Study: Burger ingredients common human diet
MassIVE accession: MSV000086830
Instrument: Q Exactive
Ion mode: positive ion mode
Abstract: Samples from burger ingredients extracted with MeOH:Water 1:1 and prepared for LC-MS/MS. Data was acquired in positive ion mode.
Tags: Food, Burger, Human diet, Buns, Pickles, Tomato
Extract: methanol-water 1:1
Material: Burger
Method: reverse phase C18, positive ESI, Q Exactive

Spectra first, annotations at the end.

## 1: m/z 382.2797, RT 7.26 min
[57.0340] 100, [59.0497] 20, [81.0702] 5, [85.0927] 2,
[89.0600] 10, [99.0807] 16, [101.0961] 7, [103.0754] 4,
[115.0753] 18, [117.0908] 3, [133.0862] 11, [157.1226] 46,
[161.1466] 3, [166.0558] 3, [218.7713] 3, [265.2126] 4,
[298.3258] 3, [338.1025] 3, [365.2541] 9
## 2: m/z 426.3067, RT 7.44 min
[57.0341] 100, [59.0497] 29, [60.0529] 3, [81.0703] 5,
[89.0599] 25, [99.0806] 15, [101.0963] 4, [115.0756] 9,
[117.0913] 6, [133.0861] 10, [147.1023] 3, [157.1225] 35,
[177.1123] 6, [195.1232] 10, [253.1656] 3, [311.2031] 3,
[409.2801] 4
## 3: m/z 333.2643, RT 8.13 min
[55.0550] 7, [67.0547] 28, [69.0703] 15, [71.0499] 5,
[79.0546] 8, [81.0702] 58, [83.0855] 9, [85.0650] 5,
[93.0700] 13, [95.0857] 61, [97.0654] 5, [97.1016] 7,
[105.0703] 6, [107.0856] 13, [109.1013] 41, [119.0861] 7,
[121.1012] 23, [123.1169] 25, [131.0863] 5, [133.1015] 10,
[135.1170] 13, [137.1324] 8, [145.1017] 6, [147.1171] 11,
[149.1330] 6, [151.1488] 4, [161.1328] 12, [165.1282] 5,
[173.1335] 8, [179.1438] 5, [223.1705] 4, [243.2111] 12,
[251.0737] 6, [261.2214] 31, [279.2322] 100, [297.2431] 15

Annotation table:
1 (382.2797): C18H40NO7+; most likely C18H36O7 as [M+NH4]+. No structure assigned. (p = 0.97).
Possible structures for C18H36O7 [M+NH4]+ (probability): 0.18 C=CCOCC(C)OCC(C)OCC(C)OCCOCCOCCO (in silico); 0.82 something else
Peak assignments: 365.2541 C18H37O7+; 157.1226 C9H17O2+; 133.0862 C6H13O3+; 115.0753 C6H11O2+; 103.0754 C5H11O2+; 101.0961 C6H13O+; 99.0807 C6H11O+; 89.0600 C4H9O2+; 81.0702 C6H9+; 59.0497 C3H7O+; 57.0340 C3H5O+
2 (426.3067): C20H44NO8+; most likely C20H40O8 as [M+NH4]+. No structure assigned. Class: Organooxygen compounds. (p = 0.89).
Possible structures for C20H40O8 [M+NH4]+ (probability): 0.18 C=CCOCC(C)OCC(C)OCC(C)OCCOCCOCCOCCO (in silico); 0.82 something else
Peak assignments: 409.2801 C20H41O8+; 195.1232 C8H19O5+; 177.1123 C8H17O4+; 157.1225 C9H17O2+; 133.0861 C6H13O3+; 117.0913 C6H13O2+; 115.0756 C6H11O2+; 99.0806 C6H11O+; 89.0599 C4H9O2+; 81.0703 C6H9+; 59.0497 C3H7O+; 57.0341 C3H5O+
3 (333.2643): C18H37O5+; most likely C18H36O5 as [M+H]+. No structure assigned. (p = 0.97).
Possible structures for C18H36O5 [M+H]+ (probability): 0.05 CCCCCC(O)C(O)CC(O)CCCCCCCCC(=O)O (in silico); 0.04 9,10,13-trihydroxystearic acid, CCCCCC(O)CCC(O)C(O)CCCCCCCC(=O)O; 0.03 9,12,13-trihydroxyoctadecanoic acid, CCCCCC(O)C(O)CCC(O)CCCCCCCC(=O)O (in silico); 0.88 something else
Peak assignments: 297.2431 C18H33O3+; 279.2322 C18H31O2+; 261.2214 C18H29O+; 243.2111 C18H27+; 179.1438 C12H19O+; 173.1335 C13H17+; 165.1282 C11H17O+; 161.1328 C12H17+; 151.1488 C11H19+; 149.1330 C11H17+; 147.1171 C11H15+; 145.1017 C11H13+; 137.1324 C10H17+; 135.1170 C10H15+; 133.1015 C10H13+; 131.0863 C10H11+; 123.1169 C9H15+; 121.1012 C9H13+; 119.0861 C9H11+; 109.1013 C8H13+; 107.0856 C8H11+; 105.0703 C8H9+; 97.1016 C7H13+; 97.0654 C6H9O+; 95.0857 C7H11+; 93.0700 C7H9+; 85.0650 C5H9O+; 83.0855 C6H11+; 81.0702 C6H9+; 79.0546 C6H7+; 71.0499 C4H7O+; 69.0703 C5H9+; 67.0547 C5H7+; 55.0550 C4H7+
